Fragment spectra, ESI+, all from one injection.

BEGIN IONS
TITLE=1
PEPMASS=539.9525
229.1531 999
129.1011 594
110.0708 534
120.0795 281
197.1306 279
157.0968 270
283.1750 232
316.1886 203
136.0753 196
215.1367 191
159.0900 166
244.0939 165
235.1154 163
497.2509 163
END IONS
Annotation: Unknown. It comes off at 4.4 min.

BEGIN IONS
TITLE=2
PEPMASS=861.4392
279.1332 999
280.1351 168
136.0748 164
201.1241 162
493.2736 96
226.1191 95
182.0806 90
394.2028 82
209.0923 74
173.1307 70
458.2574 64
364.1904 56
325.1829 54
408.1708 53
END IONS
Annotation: Unassigned. It comes off at 4.7 min.

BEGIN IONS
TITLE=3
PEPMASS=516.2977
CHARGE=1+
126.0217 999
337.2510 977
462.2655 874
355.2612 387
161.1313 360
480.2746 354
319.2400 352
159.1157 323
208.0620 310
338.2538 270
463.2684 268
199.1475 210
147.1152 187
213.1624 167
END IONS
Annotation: Likely formula C26H45NO7S ([M+H]+, ion C26H46NO7S+). Class: Steroids and steroid derivatives. Confidence 0.99. It comes off at 4.9 min.
Structure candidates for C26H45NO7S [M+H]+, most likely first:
taurohyocholic acid, CC(CCC(=O)NCCS(=O)(=O)O)C1CCC2C3C(O)C(O)C4CC(O)CCC4(C)C3CCC12C, p=30%
CC(CCC(=O)NCCS(=O)(=O)O)C1CCC2C3(O)CCC4CC(O)CCC4(C)C3CC(O)C12C, p=5%
CC(CCC(=O)NCCS(=O)(=O)O)C1CCC2C3CC(O)C4CC(O)CCC4(C)C3CC(O)C12C, p=3%
none of these, p=62%
Assigned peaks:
126.0217 = C2H8NO3S+
147.1152 = C11H15+
159.1157 = C12H15+
161.1313 = C12H17+
199.1475 = C15H19+
208.0620 = C7H14NO4S+
213.1624 = C16H21+
319.2400 = C24H31+
337.2510 = C24H33O+
355.2612 = C24H35O2+
462.2655 = C26H40NO4S+ (loss of 3 H2O)
480.2746 = C26H42NO5S+ (loss of 2 H2O)

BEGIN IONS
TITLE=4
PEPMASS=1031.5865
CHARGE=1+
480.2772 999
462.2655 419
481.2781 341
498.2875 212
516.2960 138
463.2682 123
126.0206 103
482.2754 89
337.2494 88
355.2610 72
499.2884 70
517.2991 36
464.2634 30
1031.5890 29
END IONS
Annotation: Ion formula C52H91N2O14S2+; adduct and structure open. Confidence 1.00. It comes off at 4.9 min.
Structure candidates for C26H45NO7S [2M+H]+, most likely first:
taurohyocholic acid, CC(CCC(=O)NCCS(=O)(=O)O)C1CCC2C3C(O)C(O)C4CC(O)CCC4(C)C3CCC12C, p=30%
none of these, p=70%
Assigned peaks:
355.2610 = C24H35O2+
1031.5890 = C52H91N2O14S2+ (precursor)

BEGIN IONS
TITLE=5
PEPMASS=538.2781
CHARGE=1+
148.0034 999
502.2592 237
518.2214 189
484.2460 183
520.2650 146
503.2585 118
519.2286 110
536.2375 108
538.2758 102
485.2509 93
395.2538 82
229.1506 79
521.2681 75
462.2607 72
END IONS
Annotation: Ion formula C26H45NNaO7S+; adduct and structure open. Confidence 1.00. It comes off at 4.9 min.
Assigned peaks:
462.2607 = C24H41NNaO4S+ (loss of C2H4O3)
485.2509 = C23H42NaO7S+ (loss of C3H3N)
520.2650 = C26H43NNaO6S+ (loss of H2O)
538.2758 = C26H45NNaO7S+ (precursor)

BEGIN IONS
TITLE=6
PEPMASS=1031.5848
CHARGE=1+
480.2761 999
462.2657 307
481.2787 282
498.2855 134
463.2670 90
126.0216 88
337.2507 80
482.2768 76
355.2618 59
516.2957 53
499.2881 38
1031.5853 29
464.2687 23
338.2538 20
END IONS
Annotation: Ion formula C52H91N2O14S2+; adduct and structure open. Confidence 1.00. It comes off at 5.0 min.
Structure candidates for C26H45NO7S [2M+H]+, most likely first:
taurohyocholic acid, CC(CCC(=O)NCCS(=O)(=O)O)C1CCC2C3C(O)C(O)C4CC(O)CCC4(C)C3CCC12C, p=30%
none of these, p=70%
Assigned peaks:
126.0216 = C2H8NO3S+
355.2618 = C24H35O2+
1031.5853 = C52H91N2O14S2+ (precursor)

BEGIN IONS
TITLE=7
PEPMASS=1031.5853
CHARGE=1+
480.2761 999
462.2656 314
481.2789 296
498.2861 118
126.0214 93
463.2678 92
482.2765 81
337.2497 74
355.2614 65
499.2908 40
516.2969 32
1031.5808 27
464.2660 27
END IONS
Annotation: Ion formula C52H91N2O14S2+; adduct and structure open. Confidence 1.00. It comes off at 5.0 min.
Structure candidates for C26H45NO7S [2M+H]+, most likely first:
taurohyocholic acid, CC(CCC(=O)NCCS(=O)(=O)O)C1CCC2C3C(O)C(O)C4CC(O)CCC4(C)C3CCC12C, p=30%
none of these, p=70%
Assigned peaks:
126.0214 = C2H8NO3S+
355.2614 = C24H35O2+
1031.5808 = C52H91N2O14S2+ (precursor)

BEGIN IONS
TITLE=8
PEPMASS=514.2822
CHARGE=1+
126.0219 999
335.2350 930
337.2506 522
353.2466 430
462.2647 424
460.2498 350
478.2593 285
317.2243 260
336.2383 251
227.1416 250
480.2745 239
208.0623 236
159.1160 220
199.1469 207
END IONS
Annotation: Ion formula C26H44NO7S+; adduct and structure open. Confidence 0.99. It comes off at 5.1 min.
Assigned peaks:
126.0219 = C2H8NO3S+
159.1160 = C12H15+
199.1469 = C15H19+
208.0623 = C7H14NO4S+
227.1416 = C16H19O+
317.2243 = C24H29+
335.2350 = C24H31O+
337.2506 = C24H33O+
353.2466 = C24H33O2+
460.2498 = C26H38NO4S+ (loss of 3 H2O)
478.2593 = C26H40NO5S+ (loss of 2 H2O)

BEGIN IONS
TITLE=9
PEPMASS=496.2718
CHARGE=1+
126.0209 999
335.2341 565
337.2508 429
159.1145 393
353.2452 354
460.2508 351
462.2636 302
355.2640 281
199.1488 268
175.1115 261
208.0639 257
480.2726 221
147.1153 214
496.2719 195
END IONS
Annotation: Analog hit: taurohyocholic acid | CC(CCC(=O)NCCS(=O)(=O)O)C1CCC2C3C(O)C(O)C4CC(O)CCC4(C)C3CCC12C | [M+H-H2O]+ | delta -2.0157 | -H2. Ion formula C26H42NO6S+. The link is tentative. It comes off at 5.1 min.
Assigned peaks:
126.0209 = C2H8NO3S+
147.1153 = C11H15+
175.1115 = C12H15O+
199.1488 = C15H19+
208.0639 = C7H14NO4S+
335.2341 = C24H31O+
337.2508 = C24H33O+
353.2452 = C24H33O2+
460.2508 = C26H38NO4S+ (loss of 2 H2O)
496.2719 = C26H42NO6S+ (precursor)

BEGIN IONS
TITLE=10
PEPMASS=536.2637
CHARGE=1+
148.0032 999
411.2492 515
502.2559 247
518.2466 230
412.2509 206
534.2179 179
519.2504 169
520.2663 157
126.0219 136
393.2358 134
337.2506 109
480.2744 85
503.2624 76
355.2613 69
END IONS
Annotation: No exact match. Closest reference: taurohyocholic acid, CC(CCC(=O)NCCS(=O)(=O)O)C1CCC2C3C(O)C(O)C4CC(O)CCC4(C)C3CCC12C ([M+Na]+ 538.2809), shifted by -2.0157 (-H2). So [M+Na]+ of C26H43NO7S. Treat the relationship as a lead only. It comes off at 5.2 min.
Assigned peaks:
126.0219 = C2H8NO3S+

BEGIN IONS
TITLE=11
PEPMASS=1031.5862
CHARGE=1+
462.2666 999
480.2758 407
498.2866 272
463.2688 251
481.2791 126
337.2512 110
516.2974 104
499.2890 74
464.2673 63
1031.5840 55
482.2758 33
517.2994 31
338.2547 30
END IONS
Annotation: Ion formula C52H91N2O14S2+; adduct and structure open. Confidence 1.00. It comes off at 5.5 min.
Assigned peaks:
464.2673 = C22H42NO7S+
1031.5840 = C52H91N2O14S2+ (precursor)

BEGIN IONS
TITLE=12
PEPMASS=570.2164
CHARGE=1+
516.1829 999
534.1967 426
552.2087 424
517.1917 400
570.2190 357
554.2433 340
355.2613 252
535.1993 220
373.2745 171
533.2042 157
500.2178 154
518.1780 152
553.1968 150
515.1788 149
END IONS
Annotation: Level 4: C27H30F2N7O3P | [M+H]+. It comes off at 5.7 min.
Assigned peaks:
535.1993 = C27H29FN6O3P+ (loss of H2FN)
570.2190 = C27H31F2N7O3P+ (precursor)

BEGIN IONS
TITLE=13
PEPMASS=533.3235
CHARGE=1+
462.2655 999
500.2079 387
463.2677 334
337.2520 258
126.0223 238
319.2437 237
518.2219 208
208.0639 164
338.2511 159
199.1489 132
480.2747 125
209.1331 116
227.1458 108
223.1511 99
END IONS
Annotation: Taurocholic acid, CC(CCC(=O)NCCS(=O)(=O)O)C1CCC2C3C(O)CC4CC(O)CCC4(C)C3CC(O)C12C or a close isomer (C26H45NO7S, [M+NH4]+). Confidence 0.93. It comes off at 5.9 min.
Structure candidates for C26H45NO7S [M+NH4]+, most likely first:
Taurocholic acid, CC(CCC(=O)NCCS(=O)(=O)O)C1CCC2C3C(O)CC4CC(O)CCC4(C)C3CC(O)C12C, p=48%
CC(CCC(=O)NCCS(=O)(=O)O)C1CCC2C3(O)CCC4CC(O)CCC4(C)C3CC(O)C12C, p=11%
CC(CCC(=O)NCCS(=O)(=O)O)C1CCC2C3C(O)CC4CC(O)CCC4(C)C3(O)CCC12C, p=8%
CC1CC(O)CC2CC(O)C3C(CC(O)C4(C)C(C(C)CCC(=O)NCCS(=O)(=O)O)CCC34)C12, p=5%
none of these, p=28%
Assigned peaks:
126.0223 = C2H8NO3S+
208.0639 = C7H14NO4S+
209.1331 = C16H17+
223.1511 = C14H23S+
227.1458 = C13H23OS+
319.2437 = C21H35S+
462.2655 = C26H40NO4S+ (loss of H9NO3)
480.2747 = C26H42NO5S+ (loss of 2 H2O + NH3)

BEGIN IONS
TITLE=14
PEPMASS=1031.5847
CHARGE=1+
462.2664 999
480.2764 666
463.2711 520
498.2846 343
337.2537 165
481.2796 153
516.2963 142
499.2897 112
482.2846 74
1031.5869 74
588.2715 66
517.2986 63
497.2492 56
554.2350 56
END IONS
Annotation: Ion formula C52H91N2O14S2+; adduct and structure open. Confidence 1.00. It comes off at 6.1 min.

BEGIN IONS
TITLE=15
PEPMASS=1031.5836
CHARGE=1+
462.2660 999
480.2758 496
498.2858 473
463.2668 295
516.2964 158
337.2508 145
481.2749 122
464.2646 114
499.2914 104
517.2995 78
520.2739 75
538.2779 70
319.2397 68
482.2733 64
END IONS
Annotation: Ion formula C52H91N2O14S2+; adduct and structure open. Confidence 1.00. It comes off at 6.1 min.

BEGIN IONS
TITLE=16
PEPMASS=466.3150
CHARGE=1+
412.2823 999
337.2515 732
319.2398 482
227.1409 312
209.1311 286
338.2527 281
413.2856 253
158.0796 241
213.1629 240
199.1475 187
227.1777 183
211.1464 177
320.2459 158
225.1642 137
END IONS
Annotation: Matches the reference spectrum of glycocholic acid. Formula C26H43NO6, ion [M+H]+, structure CC(CCC(=O)NCC(=O)O)C1CCC2C3C(O)CC4CC(O)CCC4(C)C3CC(O)C12C. It comes off at 6.2 min.
Assigned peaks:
158.0796 = C7H12NO3+ from *C(C)CCC(=O)NCC(=O)O
199.1475 = C15H19+
209.1311 = C16H17+
211.1464 = C16H19+
213.1629 = C16H21+
225.1642 = C17H21+
227.1409 = C16H19O+
227.1777 = C17H23+
319.2398 = C24H31+
337.2515 = C24H33O+
412.2823 = C26H38NO3+ (loss of 3 H2O)

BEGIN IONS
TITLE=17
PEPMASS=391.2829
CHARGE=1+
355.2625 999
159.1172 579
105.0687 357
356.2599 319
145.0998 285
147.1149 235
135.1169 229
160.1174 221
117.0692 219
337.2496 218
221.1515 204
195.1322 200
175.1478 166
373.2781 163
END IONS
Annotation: Ion formula C24H39O4+; adduct and structure open. Confidence 0.97. It comes off at 6.4 min.
Structure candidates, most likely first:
3beta,6beta-Dihydroxychol-4-en-24-oic Acid, CC(CCC(=O)O)C1CCC2C3CC(O)C4=CC(O)CCC4(C)C3CCC12C as [M+H]+, p=15%
3beta,7beta-Dihydroxychol-5-en-24-oic Acid, CC(CCC(=O)O)C1CCC2C3C(O)C=C4CC(O)CCC4(C)C3CCC12C as [M+H]+, p=10%
CC(CCC(=O)O)C1CCC2C3C(CCC12C)C1(C)CCC(O)CC1CC3(O)O as [M+H-H2O]+, p=6%
Muricholic acid, CC(CCC(=O)O)C1CCC2C3C(O)C(O)C4CC(O)CCC4(C)C3CCC12C as [M+H-H2O]+, p=5%
3beta,5alpha,6beta-Trihydroxycholan-24-oic Acid, CC(CCC(=O)O)C1CCC2C3CC(O)C4(O)CC(O)CCC4(C)C3CCC12C as [M+H-H2O]+, p=3%
none of these, p=61%
Assigned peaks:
105.0687 = C8H9+
117.0692 = C9H9+
135.1169 = C10H15+
145.0998 = C11H13+
159.1172 = C12H15+
175.1478 = C13H19+
221.1515 = C14H21O2+
337.2496 = C24H33O+ (loss of 3 H2O)
355.2625 = C24H35O2+ (loss of 2 H2O)

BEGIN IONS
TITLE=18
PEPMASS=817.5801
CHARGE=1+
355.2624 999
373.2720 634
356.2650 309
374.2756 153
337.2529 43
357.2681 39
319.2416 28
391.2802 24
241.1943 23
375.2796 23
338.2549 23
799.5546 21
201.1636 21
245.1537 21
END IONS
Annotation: Ion formula C48H81O10+; adduct and structure open. Confidence 1.00. It comes off at 6.8 min.
Structure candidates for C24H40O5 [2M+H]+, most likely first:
cholic acid, CC(CCC(=O)O)C1CCC2C3C(O)CC4CC(O)CCC4(C)C3CC(O)C12C, p=30%
none of these, p=70%
Assigned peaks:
337.2529 = C24H33O+
355.2624 = C24H35O2+
373.2720 = C24H37O3+

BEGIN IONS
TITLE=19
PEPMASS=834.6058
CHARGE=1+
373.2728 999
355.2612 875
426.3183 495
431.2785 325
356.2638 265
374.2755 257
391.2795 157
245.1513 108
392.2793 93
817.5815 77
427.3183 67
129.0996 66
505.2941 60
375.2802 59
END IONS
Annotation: Ion formula C48H84NO10+; adduct and structure open. Class: Steroids and steroid derivatives. Confidence 0.97. It comes off at 6.9 min.
Assigned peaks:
245.1513 = C16H21O2+
355.2612 = C24H35O2+
373.2728 = C24H37O3+
392.2793 = C23H38NO4+
426.3183 = C24H44NO5+
427.3183 = C28H43O3+
431.2785 = C26H39O5+
817.5815 = C48H81O10+ (loss of NH3)

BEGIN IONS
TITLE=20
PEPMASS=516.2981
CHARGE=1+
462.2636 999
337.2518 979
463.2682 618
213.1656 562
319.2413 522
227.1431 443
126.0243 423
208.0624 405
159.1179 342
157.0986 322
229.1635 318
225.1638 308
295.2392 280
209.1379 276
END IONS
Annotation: Tentative: Taurocholic acid (C26H45NO7S, [M+H]+), C(CNC(=O)CCC(C)C1CCC2C3C(O)CC4CC(O)CCC4(C)C3CC(O)C12C)S(=O)(=O)O, or a close isomer. It comes off at 7.1 min.
Assigned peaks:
208.0624 = C7H14NO4S+
209.1379 = C9H21O5+
213.1656 = C13H25S+
225.1638 = C17H21+
227.1431 = C16H19O+
319.2413 = C24H31+
337.2518 = C24H33O+
462.2636 = C26H40NO4S+ (loss of 3 H2O)
463.2682 = C23H43O7S+ (loss of C3H3N)

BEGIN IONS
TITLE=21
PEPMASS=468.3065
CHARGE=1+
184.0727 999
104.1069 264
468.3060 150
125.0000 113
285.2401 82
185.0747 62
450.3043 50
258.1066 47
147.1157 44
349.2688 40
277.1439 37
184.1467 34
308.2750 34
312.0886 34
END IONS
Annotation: Lipid: LPC 14:0 (C22H46NO7P, [M+H]+). Branching and the place of the chain on the backbone are not determined. It comes off at 7.9 min.
Assigned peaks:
104.1069 = C5H14NO+
125.0000 = C2H6O4P+
147.1157 = C11H15+
184.0727 = C5H15NO4P+
285.2401 = C17H33O3+
468.3060 = C22H47NO7P+ (precursor)

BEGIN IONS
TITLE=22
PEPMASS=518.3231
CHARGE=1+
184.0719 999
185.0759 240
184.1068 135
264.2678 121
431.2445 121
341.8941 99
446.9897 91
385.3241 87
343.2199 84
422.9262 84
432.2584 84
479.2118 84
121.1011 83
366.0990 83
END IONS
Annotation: lysophosphatidylcholine; LPC 18:3; C26H48NO7P; [M+H]+. Double-bond position and branching are not determined. It comes off at 8.0 min.
Assigned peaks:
121.1011 = C9H13+
184.0719 = C5H15NO4P+
264.2678 = C18H34N+
431.2445 = C21H38NO6P+•

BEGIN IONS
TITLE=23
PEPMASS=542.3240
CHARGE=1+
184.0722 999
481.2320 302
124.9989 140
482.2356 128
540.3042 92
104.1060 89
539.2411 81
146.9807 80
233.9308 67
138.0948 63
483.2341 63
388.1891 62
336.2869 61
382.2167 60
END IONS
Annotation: Ion formula C28H49NO7P+; adduct and structure open. Confidence 0.99. It comes off at 8.0 min.
Assigned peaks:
104.1060 = C5H14NO+
124.9989 = C2H6O4P+
184.0722 = C5H15NO4P+
336.2869 = C21H38NO2+
388.1891 = C18H31NO6P+

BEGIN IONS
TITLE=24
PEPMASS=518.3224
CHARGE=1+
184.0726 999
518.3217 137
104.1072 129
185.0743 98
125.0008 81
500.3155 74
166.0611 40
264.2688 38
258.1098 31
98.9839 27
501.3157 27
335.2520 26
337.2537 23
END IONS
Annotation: Level 3: LPC 18:3 | C26H48NO7P | [M+H]+. It comes off at 8.1 min.
Assigned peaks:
104.1072 = C5H14NO+
166.0611 = C5H13NO3P+
184.0726 = C5H15NO4P+
518.3217 = C26H49NO7P+ (precursor)

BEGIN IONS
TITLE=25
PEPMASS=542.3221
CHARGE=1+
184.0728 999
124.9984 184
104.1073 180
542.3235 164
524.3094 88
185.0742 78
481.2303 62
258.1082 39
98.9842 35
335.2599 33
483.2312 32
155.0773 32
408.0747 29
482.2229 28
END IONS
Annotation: Lipid: LPC 20:5 (C28H48NO7P, [M+H]+). It comes off at 8.1 min.
Assigned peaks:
104.1073 = C5H14NO+
124.9984 = C2H6O4P+
184.0728 = C5H15NO4P+
524.3094 = C28H47NO6P+ (loss of H2O)
542.3235 = C28H49NO7P+ (precursor)

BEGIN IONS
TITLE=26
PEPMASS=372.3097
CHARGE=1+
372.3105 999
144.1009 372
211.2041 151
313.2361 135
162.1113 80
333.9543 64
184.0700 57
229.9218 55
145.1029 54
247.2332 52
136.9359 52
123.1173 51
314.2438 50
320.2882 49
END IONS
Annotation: Ion formula C21H42NO4+; adduct and structure open. Confidence 0.98. It comes off at 8.4 min.
Assigned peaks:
123.1173 = C9H15+
144.1009 = C7H14NO2+
162.1113 = C7H16NO3+
211.2041 = C14H27O+
313.2361 = C18H33O4+ (loss of C3H9N)
372.3105 = C21H42NO4+ (precursor)

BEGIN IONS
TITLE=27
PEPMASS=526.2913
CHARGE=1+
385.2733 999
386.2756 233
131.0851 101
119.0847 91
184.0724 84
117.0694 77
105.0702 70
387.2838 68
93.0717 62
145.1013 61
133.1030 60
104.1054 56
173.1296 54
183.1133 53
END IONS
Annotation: Ion formula C27H45NO7P+; adduct and structure open. Confidence 1.00. It comes off at 8.4 min.
Assigned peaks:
104.1054 = C5H14NO+
105.0702 = C8H9+
117.0694 = C9H9+
119.0847 = C9H11+
131.0851 = C10H11+
145.1013 = C11H13+
183.1133 = C7H20O3P+
184.0724 = C5H15NO4P+
385.2733 = C25H37O3+

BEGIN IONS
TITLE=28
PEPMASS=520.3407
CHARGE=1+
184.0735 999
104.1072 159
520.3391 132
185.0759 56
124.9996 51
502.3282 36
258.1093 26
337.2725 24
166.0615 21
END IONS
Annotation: [M+H]+ of LPC 18:2, C26H50NO7P (rule-based lipid annotation). Double-bond position and branching are not determined. It comes off at 8.5 min.
Assigned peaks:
104.1072 = C5H14NO+
124.9996 = C2H6O4P+
520.3391 = C26H51NO7P+ (precursor)

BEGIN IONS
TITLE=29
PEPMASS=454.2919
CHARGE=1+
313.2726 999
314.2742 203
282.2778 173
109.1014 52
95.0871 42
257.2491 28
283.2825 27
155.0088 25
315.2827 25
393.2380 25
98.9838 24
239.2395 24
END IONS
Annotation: lysophosphatidylethanolamine; LPE 16:0; C21H44NO7P; [M+H]+. Branching and the place of the chain on the backbone are not determined. It comes off at 8.6 min.
Assigned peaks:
109.1014 = C8H13+
282.2778 = C18H36NO+
313.2726 = C19H37O3+

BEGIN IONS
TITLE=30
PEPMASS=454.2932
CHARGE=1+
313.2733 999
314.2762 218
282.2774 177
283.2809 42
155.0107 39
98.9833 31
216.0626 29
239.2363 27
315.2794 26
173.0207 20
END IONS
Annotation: Fragments are those of a lysophosphatidylethanolamine. Mass fits LPE 16:0, C21H44NO7P, as [M+H]+. The spectrum gives chain length, not branching or attachment site. It comes off at 8.6 min.
Assigned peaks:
282.2774 = C18H36NO+
313.2733 = C19H37O3+

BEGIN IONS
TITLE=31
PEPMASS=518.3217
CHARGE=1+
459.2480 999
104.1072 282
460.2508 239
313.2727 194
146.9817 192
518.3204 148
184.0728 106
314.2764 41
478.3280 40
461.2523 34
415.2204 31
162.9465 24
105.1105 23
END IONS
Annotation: [M+Na]+ of LPC 16:0, C24H50NO7P. Confidence 0.96. It comes off at 8.6 min.
Assigned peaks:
104.1072 = C5H14NO+
146.9817 = C2H5NaO4P+
313.2727 = C19H37O3+
459.2480 = C21H41NaO7P+ (loss of C3H9N)
518.3204 = C24H50NNaO7P+ (precursor)

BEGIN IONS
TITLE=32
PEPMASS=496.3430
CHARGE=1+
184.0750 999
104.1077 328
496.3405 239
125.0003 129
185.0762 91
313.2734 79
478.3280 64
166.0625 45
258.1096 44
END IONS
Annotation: Ion formula C24H51NO7P+; adduct and structure open. Class: Glycerophospholipids. Confidence 0.99. It comes off at 8.7 min.
Assigned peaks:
104.1077 = C5H14NO+
125.0003 = C2H6O4P+
166.0625 = C5H13NO3P+
184.0750 = C12H10NO+
313.2734 = C19H37O3+
478.3280 = C24H49NO6P+ (loss of H2O)
496.3405 = C24H51NO7P+ (precursor)

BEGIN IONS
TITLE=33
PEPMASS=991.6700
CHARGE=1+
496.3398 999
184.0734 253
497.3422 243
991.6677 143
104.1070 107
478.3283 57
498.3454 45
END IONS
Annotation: Ion formula C48H101N2O14P2+; adduct and structure open. Class: Glycerophospholipids. Confidence 0.98. It comes off at 8.7 min.
Assigned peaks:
104.1070 = C5H14NO+
184.0734 = C5H15NO4P+
991.6677 = C48H101N2O14P2+ (precursor)

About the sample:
Organism: Mus musculus
Mass spectrometer: maXis
Preparation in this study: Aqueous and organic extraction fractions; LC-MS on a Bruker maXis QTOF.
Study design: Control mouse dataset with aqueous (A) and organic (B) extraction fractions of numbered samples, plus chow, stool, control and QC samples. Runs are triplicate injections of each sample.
Extract: aqueous
Project: Mouse dataset
